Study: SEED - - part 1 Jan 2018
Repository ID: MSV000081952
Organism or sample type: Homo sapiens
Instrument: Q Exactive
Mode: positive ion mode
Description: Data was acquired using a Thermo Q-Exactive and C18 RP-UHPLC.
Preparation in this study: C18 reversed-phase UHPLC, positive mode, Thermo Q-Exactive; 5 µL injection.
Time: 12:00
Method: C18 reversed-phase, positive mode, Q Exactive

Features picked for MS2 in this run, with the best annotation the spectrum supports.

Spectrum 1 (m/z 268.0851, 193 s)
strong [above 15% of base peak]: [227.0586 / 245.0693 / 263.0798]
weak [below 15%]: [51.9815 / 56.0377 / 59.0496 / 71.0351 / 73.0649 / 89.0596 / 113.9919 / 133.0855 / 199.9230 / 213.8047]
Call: No annotation.

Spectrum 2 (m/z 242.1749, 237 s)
strong [above 15% of base peak]: [224.1647 [C13H22NO2+ loss of H2O] / 242.1751 [C13H24NO3+ (precursor)]]
weak [below 15%]: [67.0546 [C5H7+ loss of C8H17NO3] / 70.0655 [C4H8N+ loss of C9H16O3] / 88.0759 [C4H10NO+ loss of C9H14O2] / 95.9398 / 98.0600 [C5H8NO+ loss of C8H16O2] / 109.1011 [C8H13+ loss of C5H11NO3] / 114.0550 [C5H8NO2+ loss of C8H16O] / 131.9746 / 137.0965 [C9H13O+ loss of C4H11NO2] / 148.0101 / 177.9790 / 206.1537 [C13H20NO+ loss of 2 H2O]]
Call: The ion is C13H24NO3+. Estimated probability 1.00.

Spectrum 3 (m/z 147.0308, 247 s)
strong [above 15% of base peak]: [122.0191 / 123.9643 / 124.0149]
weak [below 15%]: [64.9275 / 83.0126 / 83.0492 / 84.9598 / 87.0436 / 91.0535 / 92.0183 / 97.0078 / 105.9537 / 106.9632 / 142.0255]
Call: No annotation.

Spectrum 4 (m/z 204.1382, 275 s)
strong [above 15% of base peak]: [204.1384 [C13H18NO+ (precursor)]]
weak [below 15%]: [70.0654 [C4H8N+ loss of C9H10O] / 84.9598 / 95.0491 [C6H7O+ loss of C7H11N] / 99.0440 / 113.9637 / 119.0856 [C9H11+ loss of C4H7NO] / 131.9741 / 134.0964 [C9H12N+ loss of C4H6O] / 146.0964 [C10H12N+ loss of C3H6O] / 155.0705 / 160.1121 [C11H14N+ loss of C2H4O] / 161.1196 [C11H15N+•] / 186.1282 [C13H16N+ loss of H2O]]
Call: Tentative composition C13H18NO+. Estimated probability 0.52.

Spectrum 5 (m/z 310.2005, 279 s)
strong [above 15% of base peak]: [181.0501 [C9H9O4+ loss of C8H19N] / 209.1171 [C12H17O3+ loss of C5H11NO] / 236.1281 [C13H18NO3+ loss of C4H10O] / 237.1116 [C13H17O4+ loss of C4H11N]]
weak [below 15%]: [59.0496 [C3H7O+] / 95.0852 [C7H11+] / 151.1115 [C10H15O+ loss of C7H13NO3] / 153.0542 [C8H9O3+ loss of C9H19NO] / 163.1124 [C11H15O+ loss of C6H13NO3] / 219.1010 / 292.1916 [C17H26NO3+ loss of H2O] / 293.1761 / 293.2103 / 310.2049 [C17H28NO4+ (precursor)]]
Call: Tentative composition C17H28NO4+. Estimated probability 0.77.

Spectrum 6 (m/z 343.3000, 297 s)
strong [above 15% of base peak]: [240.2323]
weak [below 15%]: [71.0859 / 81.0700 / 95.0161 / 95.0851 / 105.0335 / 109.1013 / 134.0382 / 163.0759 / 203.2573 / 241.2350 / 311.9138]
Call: Not annotated.

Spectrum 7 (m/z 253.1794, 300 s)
strong [above 15% of base peak]: [81.0701 [C6H9+ loss of C9H16O3] / 85.0649 [C5H9O+ loss of C10H16O2] / 95.0855 [C7H11+ loss of C8H14O3] / 107.0855 [C8H11+ loss of C7H14O3] / 109.0647 [C7H9O+ loss of C8H16O2] / 109.1010 [C8H13+ loss of C7H12O3] / 119.0855 [C9H11+ loss of C6H14O3] / 121.1011 [C9H13+ loss of C6H12O3] / 127.0752 [C7H11O2+ loss of C8H14O] / 159.1172 [C12H15+ loss of C3H10O3] / 175.1482 [C13H19+ loss of C2H6O3] / 199.1483 [C15H19+ loss of 3 H2O] / 217.1585 [C15H21O+ loss of 2 H2O] / 235.1692 [C15H23O2+ loss of H2O]]
Call: Likely formula C15H24O3 ([M+H]+, ion C15H25O3+). Estimated probability 0.94.
Ranked candidates for C15H24O3 [M+H]+: tricinonoic acid, C=C(C=CC(CCC(C)=O)C(C)C)CCC(=O)O 0.15; 7-methylidene-10-oxo-4-propan-2-ylundec-5-enoic acid, C=C(C=CC(CCC(=O)O)C(C)C)CCC(C)=O 0.08; something else 0.77

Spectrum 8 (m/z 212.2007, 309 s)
strong [above 15% of base peak]: [88.0757 [C4H10NO+ loss of C9H16] / 212.2009 [C13H26NO+ (precursor)]]
weak [below 15%]: [57.0704 [C4H9+ loss of C9H17NO] / 69.0702 [C5H9+ loss of C8H17NO] / 79.0746 / 81.0699 [C6H9+ loss of C7H17NO] / 83.0856 [C6H11+ loss of C7H15NO] / 88.9526 / 97.0648 [C6H9O+ loss of C7H17N] / 137.0954 / 145.0432 / 147.9897]
Call: Likely formula C13H25NO ([M+H]+, ion C13H26NO+). Estimated probability 0.95.
Ranked candidates for C13H25NO [M+H]+: N-Ethyl-4-menthane-3-carboxamide, CCNC(=O)C1CC(C)CCC1C(C)C 0.11; something else 0.89

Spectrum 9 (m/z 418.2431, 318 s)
strong [above 15% of base peak]: [101.0596 [C5H9O2+] / 111.0440 [C6H7O2+] / 129.0545 [C6H9O3+] / 147.0652 [C6H11O4+] / 183.1017 [C10H15O3+] / 201.1121 [C10H17O4+] / 401.2173 [C20H33O8+ loss of NH3]]
weak [below 15%]: [55.0547 [C4H7+] / 83.0490 / 202.1155 / 255.1588 / 266.9106 / 311.1487 / 329.1596 [C16H25O7+ loss of C4H11NO]]
Call: The ion is C20H36NO8+. Estimated probability 1.00.

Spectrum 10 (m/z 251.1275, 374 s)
strong [above 15% of base peak]: [133.0648 [C9H9O+ loss of C5H10O3] / 194.1255]
weak [below 15%]: [57.0703 [C4H9+ loss of C10H10O4] / 75.8799 / 80.9482 / 126.1662 / 134.0676 / 193.1228]
Call: Likely formula C14H18O4 ([M+H]+, ion C14H19O4+). Likely class: Benzene and substituted derivatives. Estimated probability 0.97.

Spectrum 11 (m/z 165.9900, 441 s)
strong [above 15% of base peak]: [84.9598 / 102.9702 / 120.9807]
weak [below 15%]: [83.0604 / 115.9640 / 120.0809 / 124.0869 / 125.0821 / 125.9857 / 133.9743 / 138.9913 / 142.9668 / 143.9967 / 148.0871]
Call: Unknown.

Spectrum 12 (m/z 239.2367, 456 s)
strong [above 15% of base peak]: [57.0703 [C4H9+ loss of C12H22O] / 67.0547 [C5H7+ loss of C11H24O] / 69.0703 [C5H9+ loss of C11H22O] / 71.0858 [C5H11+ loss of C11H20O] / 81.0699 [C6H9+ loss of C10H22O] / 83.0857 [C6H11+ loss of C10H20O] / 85.1013 [C6H13+ loss of C10H18O] / 89.0598 / 95.0856 [C7H11+ loss of C9H20O] / 109.1012 [C8H13+ loss of C8H18O]]
weak [below 15%]: [55.0547 [C4H7+ loss of C12H24O] / 133.0343 / 133.0859 / 156.0503]
Call: The ion is C16H31O+. Likely class: Fatty Acyls. Estimated probability 1.00.

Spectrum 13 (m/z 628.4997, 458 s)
strong [above 15% of base peak]: [57.0703 [C4H9+] / 71.0858 [C5H11+] / 89.0597 [C4H9O2+] / 133.0859 [C6H13O3+]]
weak [below 15%]: [61.8971 / 83.0855 [C6H11+] / 85.1011 [C6H13+] / 85.9855 / 177.1120 [C8H17O4+] / 221.1368 / 246.0148 / 285.2785 [C18H37O2+] / 439.0818 / 533.2751]
Call: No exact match. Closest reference: Polidocanol, CCCCCCCCCCCCOCCOCCOCCOCCOCCOCCOCCOCCOCCO ([M+NH4]+ 600.4681), shifted by +28.0313 (+C2H4). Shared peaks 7, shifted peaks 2. Ion C32H70NO10+, neutral C32H66O10. Probably C2H4 more (chain two carbons longer, or two methyls); the site is not known. The scaffold is a hypothesis.

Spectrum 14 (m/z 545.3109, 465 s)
strong [above 15% of base peak]: [83.0492 [C5H7O+] / 107.0490 [C7H7O+] / 149.0596 [C9H9O2+] / 163.1118 [C11H15O+] / 267.1223 [C14H19O5+] / 323.1848 [C18H27O5+] / 415.1750 [C23H27O7+ loss of C8H18O]]
weak [below 15%]: [71.0495 [C4H7O+] / 101.0598 [C5H9O2+] / 159.0803 [C11H11O+] / 161.0813 [C7H13O4+] / 324.1885 / 471.2365 [C27H35O7+ loss of C4H10O] / 527.2997 [C31H43O7+ loss of H2O]]
Call: The ion is C31H45O8+. Likely class: Benzene and substituted derivatives. Estimated probability 1.00.
